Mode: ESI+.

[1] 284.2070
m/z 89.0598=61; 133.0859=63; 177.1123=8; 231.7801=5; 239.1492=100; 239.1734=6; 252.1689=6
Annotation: C12H30NO6+; most likely C12H26O6 as [M+NH4]+. No structure assigned. Class: Organooxygen compounds. Retention 55 s.
Annotated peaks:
  89.0598 C4H9O2+
  133.0859 C6H13O3+
  239.1492 C10H23O6+
Possible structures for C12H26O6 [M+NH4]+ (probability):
  3,6,9,12,15-Pentaoxaheptadecan-1-ol, CCOCCOCCOCCOCCOCCO 51%
  other 49%

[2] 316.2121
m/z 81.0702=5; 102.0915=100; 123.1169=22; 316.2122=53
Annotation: C16H30NO5+; most likely C16H29NO5 as [M+H]+. No structure assigned. Class: Fatty Acyls. Retention 128 s.
Annotated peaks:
  81.0702 C6H9+
  102.0915 C5H12NO+
  123.1169 C9H15+
  316.2122 C16H30NO5+ precursor
Possible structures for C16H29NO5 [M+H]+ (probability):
  COC(=O)CCC(=O)OCCN1C(C)(C)CC(O)CC1(C)C 11%
  CC1(C)CC(OC(=O)CCCC(=O)O)CC(C)(C)N1CCO (in silico) 3%
  COC(=O)CCC(=O)OC1CC(C)(C)N(CCO)C(C)(C)C1 (in silico) 3%
  other 83%

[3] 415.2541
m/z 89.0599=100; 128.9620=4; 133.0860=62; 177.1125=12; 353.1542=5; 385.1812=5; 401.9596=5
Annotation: Best structure, with high confidence: Nonaethylene glycol, OCCOCCOCCOCCOCCOCCOCCOCCOCCO (C18H38O10, [M+H]+). Class: Organooxygen compounds. Retention 145 s.
Annotated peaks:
  89.0599 C4H9O2+ (*CCOCCO)
  133.0860 C6H13O3+ (*CCOCCOCCO)
  177.1125 C8H17O4+ (*CCOCCOCCOCCO)
Possible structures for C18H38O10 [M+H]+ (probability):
  Nonaethylene glycol, OCCOCCOCCOCCOCCOCCOCCOCCOCCO 91%
  other 9%

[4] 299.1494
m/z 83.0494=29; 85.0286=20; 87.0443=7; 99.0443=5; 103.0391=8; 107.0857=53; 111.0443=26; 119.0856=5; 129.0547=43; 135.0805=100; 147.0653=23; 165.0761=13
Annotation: C15H23O6+; most likely C15H22O6 as [M+H]+. No structure assigned. Retention 168 s.
Annotated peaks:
  83.0494 C5H7O+
  85.0286 C4H5O2+
  87.0443 C4H7O2+
  99.0443 C5H7O2+
  103.0391 C4H7O3+
  107.0857 C8H11+
  111.0443 C6H7O2+
  119.0856 C9H11+
  129.0547 C6H9O3+
  135.0805 C9H11O+
  147.0653 C6H11O4+
  165.0761 C6H13O5+
Possible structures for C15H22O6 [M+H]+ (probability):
  Cc1ccc(C2OCC(O)C(C(O)C(O)CO)O2)cc1C 17%
  Cc1ccc(C2OC(CO)C(O)C(C(O)CO)O2)cc1C 8%
  Cc1ccc(C2OCC(O)C(C(O)C(O)CO)O2)c(C)c1 6%
  other 69%

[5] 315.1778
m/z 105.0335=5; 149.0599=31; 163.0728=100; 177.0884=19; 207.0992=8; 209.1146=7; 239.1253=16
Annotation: The ion is C12H23N6O4+. This ion alone may not settle the call. Retention 184 s.
Annotated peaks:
  105.0335 C7H5O+
  163.0728 C6H7N6+
  209.1146 C8H13N6O+
  239.1253 C9H15N6O2+

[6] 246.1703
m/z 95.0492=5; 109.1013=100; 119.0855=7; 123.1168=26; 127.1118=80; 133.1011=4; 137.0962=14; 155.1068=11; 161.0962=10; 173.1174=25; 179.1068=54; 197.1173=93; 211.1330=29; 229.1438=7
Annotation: The ion is C12H24NO4+. Class: Keto acids and derivatives. Retention 203 s.
Annotated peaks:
  95.0492 C6H7O+
  109.1013 C8H13+
  119.0855 C9H11+
  123.1168 C9H15+
  127.1118 C8H15O+
  133.1011 C10H13+
  137.0962 C9H13O+
  155.1068 C9H15O2+
  161.0962 C11H13O+
  173.1174 C9H17O3+
  179.1068 C11H15O2+
  197.1173 C11H17O3+
  211.1330 C12H19O3+
  229.1438 C12H21O4+

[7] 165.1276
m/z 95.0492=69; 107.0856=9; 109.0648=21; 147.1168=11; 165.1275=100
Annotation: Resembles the [M+H]+ spectrum of Cashmeran (CC1C(C)(C)C2=C(C(=O)CCC2)C1(C)C, m/z 207.1743); the precursor differs by -C3H6. So [M+H]+ of C11H16O. The scaffold is a hypothesis. Retention 209 s.
Annotated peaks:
  95.0492 C6H7O+
  107.0856 C8H11+
  109.0648 C7H9O+
  147.1168 C11H15+
  165.1275 C11H17O+ precursor

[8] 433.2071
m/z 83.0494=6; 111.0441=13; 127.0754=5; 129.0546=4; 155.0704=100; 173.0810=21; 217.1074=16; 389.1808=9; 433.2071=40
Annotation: The ion is C20H33O10+. Class: Carboxylic acids and derivatives. Retention 219 s.
Annotated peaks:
  83.0494 C5H7O+
  111.0441 C6H7O2+
  127.0754 C7H11O2+
  129.0546 C6H9O3+
  155.0704 C8H11O3+
  173.0810 C8H13O4+
  217.1074 C10H17O5+
  389.1808 C18H29O9+
  433.2071 C20H33O10+ precursor

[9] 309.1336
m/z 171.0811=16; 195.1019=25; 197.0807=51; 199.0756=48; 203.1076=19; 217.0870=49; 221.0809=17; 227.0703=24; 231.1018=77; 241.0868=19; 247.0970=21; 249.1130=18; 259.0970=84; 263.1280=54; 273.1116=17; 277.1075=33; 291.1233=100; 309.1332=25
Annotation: C16H21O6+; most likely C16H20O6 as [M+H]+. No structure assigned. Class: Prenol lipids. Retention 226 s.
Annotated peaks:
  171.0811 C12H11O+
  195.1019 C11H15O3+
  197.0807 C10H13O4+
  199.0756 C13H11O2+
  203.1076 C13H15O2+
  217.0870 C13H13O3+
  221.0809 C12H13O4+
  227.0703 C14H11O3+
  231.1018 C14H15O3+
  241.0868 C15H13O3+
  247.0970 C14H15O4+
  249.1130 C14H17O4+
  259.0970 C15H15O4+
  263.1280 C15H19O4+
  273.1116 C16H17O4+
  277.1075 C15H17O5+
  291.1233 C16H19O5+
  309.1332 C16H21O6+ precursor
Possible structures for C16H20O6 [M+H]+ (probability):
  COC1=C(OC)C(=O)C(CCC2(C)CCC(=O)O2)=C(C)C1=O 30%
  COC1=C(OC)C(=O)C(CC=C(C)CCC(=O)O)=C(C)C1=O 17%
  COCC12C(=O)C(OC)=CC(=O)C1CC=C(C)C2CC(=O)O 9%
  C=CCC1=C(C(C)(C)CC(=O)O)C(=O)C(OC)=C(OC)C1=O 4%
  other 40%

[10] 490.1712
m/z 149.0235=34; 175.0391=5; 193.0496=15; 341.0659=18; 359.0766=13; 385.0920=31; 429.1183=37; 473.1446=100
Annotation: C24H28NO10+; most likely C24H24O10 as [M+NH4]+. No structure assigned. Class: Carboxylic acids and derivatives. Retention 242 s.
Annotated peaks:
  149.0235 C8H5O3+
  175.0391 C10H7O3+
  193.0496 C10H9O4+
  341.0659 C18H13O7+
  359.0766 C18H15O8+
  385.0920 C20H17O8+
  429.1183 C22H21O9+
  473.1446 C24H25O10+
Possible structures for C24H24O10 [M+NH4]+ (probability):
  O=C1OCCOCCOC(=O)c2ccc(cc2)C(=O)OCCOCCOC(=O)c2ccc1cc2 22%
  O=C1OCCOCCOC(=O)c2cccc(c2)C(=O)OCCOCCOC(=O)c2cccc1c2 13%
  O=C1OCCOCCOC(=O)c2ccccc2C(=O)OCCOCCOC(=O)c2ccccc21 5%
  other 60%

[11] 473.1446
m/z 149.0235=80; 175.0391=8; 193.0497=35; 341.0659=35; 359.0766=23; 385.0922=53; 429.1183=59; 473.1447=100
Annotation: C24H25O10+; most likely C24H24O10 as [M+H]+. No structure assigned. Class: Carboxylic acids and derivatives. Retention 242 s.
Annotated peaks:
  149.0235 C8H5O3+
  175.0391 C10H7O3+
  193.0497 C10H9O4+
  341.0659 C18H13O7+
  359.0766 C18H15O8+
  385.0922 C20H17O8+
  429.1183 C22H21O9+
  473.1447 C24H25O10+ precursor
Possible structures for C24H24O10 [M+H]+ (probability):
  O=C1OCCOCCOC(=O)c2ccc(cc2)C(=O)OCCOCCOC(=O)c2ccc1cc2 49%
  O=C1OCCOCCOC(=O)c2cccc(c2)C(=O)OCCOCCOC(=O)c2cccc1c2 10%
  O=C1OCCOCCOC(=O)c2ccccc2C(=O)OCCOCCOC(=O)c2ccccc21 5%
  other 36%

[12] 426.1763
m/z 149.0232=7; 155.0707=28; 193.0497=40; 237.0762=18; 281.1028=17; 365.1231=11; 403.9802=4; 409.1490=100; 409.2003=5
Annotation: C20H28NO9+; most likely C20H24O9 as [M+NH4]+. No structure assigned. Class: Carboxylic acids and derivatives. Retention 243 s.
Annotated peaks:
  149.0232 C8H5O3+
  155.0707 C8H11O3+
  193.0497 C10H9O4+
  237.0762 C12H13O5+
  281.1028 C14H17O6+
  365.1231 C18H21O8+
  409.1490 C20H25O9+
Possible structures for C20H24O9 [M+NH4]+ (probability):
  O=C1CCCCC(=O)OCCOC(=O)c2cccc(c2)C(=O)OCCOCCO1 10%
  O=C1CCCCC(=O)OCCOC(=O)c2ccccc2C(=O)OCCOCCO1 5%
  other 85%

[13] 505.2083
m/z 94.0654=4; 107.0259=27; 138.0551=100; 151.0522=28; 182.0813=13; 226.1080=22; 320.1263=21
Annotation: No confident match or formula. Retention 249 s.

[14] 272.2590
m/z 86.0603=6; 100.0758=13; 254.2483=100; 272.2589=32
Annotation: C16H34NO2+; most likely C16H33NO2 as [M+H]+. No structure assigned. Retention 252 s.
Annotated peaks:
  86.0603 C4H8NO+
  100.0758 C5H10NO+
  254.2483 C16H32NO+
  272.2589 C16H34NO2+ precursor
Possible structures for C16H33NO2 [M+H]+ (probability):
  CCCCCCCCCCCCN1CCOC(O)C1 (in silico) 11%
  other 89%

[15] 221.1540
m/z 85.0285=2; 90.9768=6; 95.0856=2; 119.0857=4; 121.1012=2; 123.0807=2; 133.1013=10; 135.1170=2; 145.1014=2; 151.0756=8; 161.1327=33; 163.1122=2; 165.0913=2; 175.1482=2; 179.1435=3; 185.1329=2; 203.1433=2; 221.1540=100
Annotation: The ion is C14H21O2+. Retention 265 s.
Annotated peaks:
  85.0285 C4H5O2+
  95.0856 C7H11+
  119.0857 C9H11+
  123.0807 C8H11O+
  133.1013 C10H13+
  135.1170 C10H15+
  145.1014 C11H13+
  151.0756 C9H11O2+
  161.1327 C12H17+
  163.1122 C11H15O+
  165.0913 C10H13O2+
  175.1482 C13H19+
  179.1435 C12H19O+
  185.1329 C14H17+
  203.1433 C14H19O+
  221.1540 C14H21O2+ precursor

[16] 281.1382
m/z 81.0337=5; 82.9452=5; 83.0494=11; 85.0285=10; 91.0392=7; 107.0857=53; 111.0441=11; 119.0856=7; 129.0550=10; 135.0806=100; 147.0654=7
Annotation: The ion is C15H21O5+. Retention 267 s.
Annotated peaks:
  81.0337 C5H5O+
  83.0494 C5H7O+
  85.0285 C4H5O2+
  91.0392 C3H7O3+
  107.0857 C8H11+
  111.0441 C6H7O2+
  119.0856 C9H11+
  129.0550 C6H9O3+
  135.0806 C9H11O+
  147.0654 C6H11O4+
Possible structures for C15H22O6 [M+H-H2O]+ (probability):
  Cc1ccc(C2OC(CO)C(O)C(C(O)CO)O2)cc1C 9%
  Cc1ccc(C2OCC(O)C(C(O)C(O)CO)O2)c(C)c1 5%
  other 86%

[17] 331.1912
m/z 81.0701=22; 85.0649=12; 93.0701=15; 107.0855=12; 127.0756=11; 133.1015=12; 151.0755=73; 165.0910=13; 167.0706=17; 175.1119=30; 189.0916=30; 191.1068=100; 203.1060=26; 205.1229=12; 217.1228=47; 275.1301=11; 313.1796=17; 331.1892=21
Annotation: The ion is C20H27O4+. Retention 270 s.
Annotated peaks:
  81.0701 C6H9+
  85.0649 C5H9O+
  93.0701 C7H9+
  107.0855 C8H11+
  127.0756 C7H11O2+
  133.1015 C10H13+
  151.0755 C9H11O2+
  165.0910 C10H13O2+
  167.0706 C9H11O3+
  175.1119 C12H15O+
  189.0916 C12H13O2+
  191.1068 C12H15O2+
  203.1060 C13H15O2+
  205.1229 C13H17O2+
  217.1228 C14H17O2+
  313.1796 C20H25O3+
  331.1892 C20H27O4+ precursor

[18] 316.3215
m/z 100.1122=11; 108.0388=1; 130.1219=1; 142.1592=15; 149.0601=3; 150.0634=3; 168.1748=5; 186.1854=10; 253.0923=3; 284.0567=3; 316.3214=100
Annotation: C19H42NO2+; most likely C19H41NO2 as [M+H]+. No structure assigned. Retention 272 s.
Annotated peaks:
  100.1122 C6H14N+
  130.1219 C7H16NO+
  142.1592 C9H20N+
  168.1748 C11H22N+
  186.1854 C11H24NO+
  316.3214 C19H42NO2+ precursor
Possible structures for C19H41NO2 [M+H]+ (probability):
  1-(dibutylamino)-3-octoxypropan-2-ol, CCCCCCCCOCC(O)CN(CCCC)CCCC 41%
  other 59%

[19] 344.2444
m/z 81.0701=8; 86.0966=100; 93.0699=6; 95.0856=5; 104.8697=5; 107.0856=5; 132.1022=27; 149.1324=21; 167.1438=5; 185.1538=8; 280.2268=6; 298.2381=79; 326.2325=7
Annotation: C18H34NO5+; most likely C18H33NO5 as [M+H]+. No structure assigned. Class: Carboxylic acids and derivatives. Retention 273 s.
Annotated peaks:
  81.0701 C6H9+
  86.0966 C5H12N+
  93.0699 C7H9+
  95.0856 C7H11+
  107.0856 C8H11+
  132.1022 C6H14NO2+
  149.1324 C11H17+
  167.1438 C11H19O+
  185.1538 C11H21O2+
  280.2268 C17H30NO2+
  298.2381 C17H32NO3+
  326.2325 C18H32NO4+

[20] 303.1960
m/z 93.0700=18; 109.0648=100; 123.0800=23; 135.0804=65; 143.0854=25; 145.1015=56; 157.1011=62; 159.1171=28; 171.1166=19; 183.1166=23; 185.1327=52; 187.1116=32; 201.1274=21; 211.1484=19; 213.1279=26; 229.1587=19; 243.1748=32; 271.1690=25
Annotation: The ion is C19H27O3+. Retention 287 s.
Annotated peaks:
  93.0700 C7H9+
  109.0648 C7H9O+
  123.0800 C8H11O+
  135.0804 C9H11O+
  143.0854 C11H11+
  145.1015 C11H13+
  157.1011 C12H13+
  159.1171 C12H15+
  171.1166 C13H15+
  183.1166 C14H15+
  185.1327 C14H17+
  187.1116 C13H15O+
  201.1274 C14H17O+
  211.1484 C16H19+
  213.1279 C15H17O+
  229.1587 C16H21O+
  243.1748 C17H23O+
  271.1690 C18H23O2+

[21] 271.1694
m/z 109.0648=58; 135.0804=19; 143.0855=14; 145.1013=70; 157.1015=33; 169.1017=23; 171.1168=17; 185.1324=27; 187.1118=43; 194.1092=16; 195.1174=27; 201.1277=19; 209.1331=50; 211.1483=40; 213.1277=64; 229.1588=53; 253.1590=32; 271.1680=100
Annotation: The ion is C18H23O2+. Co-elutes with scan 20, which gives this ion as a fragment: possibly formed in the source. Retention 288 s.
Annotated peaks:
  109.0648 C7H9O+
  135.0804 C9H11O+
  143.0855 C11H11+
  145.1013 C11H13+
  157.1015 C12H13+
  169.1017 C13H13+
  171.1168 C13H15+
  185.1324 C14H17+
  187.1118 C13H15O+
  194.1092 C15H14+•
  195.1174 C15H15+
  201.1277 C14H17O+
  209.1331 C16H17+
  211.1483 C16H19+
  213.1277 C15H17O+
  229.1588 C16H21O+
  253.1590 C18H21O+
  271.1680 C18H23O2+ precursor

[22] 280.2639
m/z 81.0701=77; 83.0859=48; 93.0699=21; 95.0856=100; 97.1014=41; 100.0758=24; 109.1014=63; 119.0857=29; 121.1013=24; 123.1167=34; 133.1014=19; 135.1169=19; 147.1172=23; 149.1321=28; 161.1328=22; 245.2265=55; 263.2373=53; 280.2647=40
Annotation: The ion is C18H34NO+. Retention 289 s.
Annotated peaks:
  81.0701 C6H9+
  83.0859 C6H11+
  93.0699 C7H9+
  95.0856 C7H11+
  97.1014 C7H13+
  100.0758 C5H10NO+
  109.1014 C8H13+
  119.0857 C9H11+
  123.1167 C9H15+
  133.1014 C10H13+
  135.1169 C10H15+
  147.1172 C11H15+
  149.1321 C11H17+
  245.2265 C18H29+
  263.2373 C18H31O+
  280.2647 C18H34NO+ precursor

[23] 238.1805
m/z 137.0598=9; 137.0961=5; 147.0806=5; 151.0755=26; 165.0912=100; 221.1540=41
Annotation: The ion is C14H24NO2+. Retention 294 s.
Annotated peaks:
  137.0598 C8H9O2+
  137.0961 C9H13O+
  151.0755 C9H11O2+
  165.0912 C10H13O2+
  221.1540 C14H21O2+

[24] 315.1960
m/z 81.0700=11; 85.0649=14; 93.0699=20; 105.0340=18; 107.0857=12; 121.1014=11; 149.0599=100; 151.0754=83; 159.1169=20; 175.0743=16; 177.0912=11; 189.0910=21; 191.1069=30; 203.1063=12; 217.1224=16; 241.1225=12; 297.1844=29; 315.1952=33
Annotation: The ion is C20H27O3+. Retention 298 s.
Annotated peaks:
  81.0700 C6H9+
  85.0649 C5H9O+
  93.0699 C7H9+
  105.0340 C7H5O+
  107.0857 C8H11+
  149.0599 C9H9O2+
  151.0754 C9H11O2+
  159.1169 C12H15+
  177.0912 C11H13O2+
  189.0910 C12H13O2+
  191.1069 C12H15O2+
  203.1063 C13H15O2+
  217.1224 C14H17O2+
  241.1225 C16H17O2+
  297.1844 C20H25O2+
  315.1952 C20H27O3+ precursor

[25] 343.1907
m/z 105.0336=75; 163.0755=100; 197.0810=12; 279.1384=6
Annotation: The ion is C21H27O4+. Retention 312 s.
Annotated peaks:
  105.0336 C7H5O+
  163.0755 C10H11O2+
  197.0810 C10H13O4+
  279.1384 C19H19O2+

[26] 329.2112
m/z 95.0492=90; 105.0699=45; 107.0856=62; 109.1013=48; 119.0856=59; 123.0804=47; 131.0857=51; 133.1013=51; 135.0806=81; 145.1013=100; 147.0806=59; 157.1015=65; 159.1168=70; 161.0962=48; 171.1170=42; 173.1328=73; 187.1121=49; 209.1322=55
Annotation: The ion is C21H29O3+. Retention 314 s.
Annotated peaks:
  95.0492 C6H7O+
  105.0699 C8H9+
  107.0856 C8H11+
  109.1013 C8H13+
  119.0856 C9H11+
  123.0804 C8H11O+
  131.0857 C10H11+
  133.1013 C10H13+
  135.0806 C9H11O+
  145.1013 C11H13+
  147.0806 C10H11O+
  157.1015 C12H13+
  159.1168 C12H15+
  161.0962 C11H13O+
  171.1170 C13H15+
  173.1328 C13H17+
  187.1121 C13H15O+
  209.1322 C16H17+

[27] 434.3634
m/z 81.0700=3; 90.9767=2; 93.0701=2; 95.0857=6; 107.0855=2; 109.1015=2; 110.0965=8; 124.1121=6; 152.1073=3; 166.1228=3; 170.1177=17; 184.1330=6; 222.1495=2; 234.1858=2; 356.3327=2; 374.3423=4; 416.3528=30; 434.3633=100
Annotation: The ion is C27H48NO3+. Retention 326 s.
Annotated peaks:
  81.0700 C6H9+
  93.0701 C7H9+
  95.0857 C7H11+
  107.0855 C8H11+
  109.1015 C8H13+
  110.0965 C7H12N+
  124.1121 C8H14N+
  152.1073 C9H14NO+
  166.1228 C10H16NO+
  170.1177 C9H16NO2+
  184.1330 C10H18NO2+
  222.1495 C13H20NO2+
  234.1858 C15H24NO+
  356.3327 C25H42N+
  374.3423 C25H44NO+
  416.3528 C27H46NO2+
  434.3633 C27H48NO3+ precursor

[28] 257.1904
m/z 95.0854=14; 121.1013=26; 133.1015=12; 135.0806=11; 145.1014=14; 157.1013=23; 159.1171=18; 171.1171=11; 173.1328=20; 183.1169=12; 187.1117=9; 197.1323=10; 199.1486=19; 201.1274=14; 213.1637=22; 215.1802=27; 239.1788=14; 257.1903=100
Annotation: The ion is C18H25O+. Class: Prenol lipids. Retention 326 s.
Annotated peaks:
  95.0854 C7H11+
  133.1015 C10H13+
  135.0806 C9H11O+
  145.1014 C11H13+
  157.1013 C12H13+
  159.1171 C12H15+
  171.1171 C13H15+
  173.1328 C13H17+
  183.1169 C14H15+
  187.1117 C13H15O+
  197.1323 C15H17+
  199.1486 C15H19+
  201.1274 C14H17O+
  213.1637 C16H21+
  215.1802 C16H23+
  239.1788 C18H23+
  257.1903 C18H25O+ precursor

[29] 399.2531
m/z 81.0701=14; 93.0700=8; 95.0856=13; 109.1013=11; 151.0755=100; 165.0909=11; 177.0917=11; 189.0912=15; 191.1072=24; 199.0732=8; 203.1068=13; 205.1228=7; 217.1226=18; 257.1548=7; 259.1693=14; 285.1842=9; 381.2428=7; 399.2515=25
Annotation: The ion is C25H35O4+. Class: Prenol lipids. Retention 329 s.
Annotated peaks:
  81.0701 C6H9+
  93.0700 C7H9+
  95.0856 C7H11+
  109.1013 C8H13+
  151.0755 C9H11O2+
  165.0909 C10H13O2+
  177.0917 C11H13O2+
  189.0912 C12H13O2+
  191.1072 C12H15O2+
  203.1068 C13H15O2+
  205.1228 C13H17O2+
  217.1226 C14H17O2+
  257.1548 C17H21O2+
  259.1693 C17H23O2+
  285.1842 C19H25O2+
  381.2428 C25H33O3+
  399.2515 C25H35O4+ precursor

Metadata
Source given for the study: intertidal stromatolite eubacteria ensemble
MS platform: Q Exactive
Preparation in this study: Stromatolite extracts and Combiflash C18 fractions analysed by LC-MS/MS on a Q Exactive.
Setting: intertidal pool
Data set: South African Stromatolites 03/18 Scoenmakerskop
